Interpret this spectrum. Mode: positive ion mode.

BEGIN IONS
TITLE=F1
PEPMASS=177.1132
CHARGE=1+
88.0216 22
89.0597 4
94.0650 5 C6H8N+ loss of C3H5N3
95.0602 4 C5H7N2+ loss of C4H6N2
108.0807 2 C7H10N+ loss of C2H3N3
109.0763 4 C6H9N2+ loss of C3H4N2
110.0717 2 C5H8N3+ loss of C4H5N
111.9681 6
119.0490 5
119.0602 3 C7H7N2+ loss of C2H6N2
129.9788 2
134.0710 9 C7H8N3+ loss of C2H5N
135.0660 3 C6H7N4+ loss of C3H6
135.0914 3 C8H11N2+ loss of CH2N2
136.0504 4
136.0868 30 C7H10N3+ loss of C2H3N
137.0818 5 C6H9N4+ loss of C3H4
137.0956 3
137.1069 4 C8H13N2+ loss of CN2
143.9256 3
149.0818 3 C7H9N4+ loss of C2H4
150.1026 9 C8H12N3+ loss of HCN
153.9359 3
154.0985 3
159.0659 4
159.0914 2
164.2016 3
177.1136 100 C9H13N4+ (precursor)
END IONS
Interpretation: Ion formula C9H13N4+; adduct and structure open. Confidence 0.96. RT 9.8 min.

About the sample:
Source given for the study: food fermentation metagenome
Instrument: Q Exactive
Preparation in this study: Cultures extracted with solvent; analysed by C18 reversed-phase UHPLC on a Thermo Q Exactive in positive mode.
Method: C18 RP-UHPLC positive, Q Exactive
Study: cheese cultures - Jan 2018
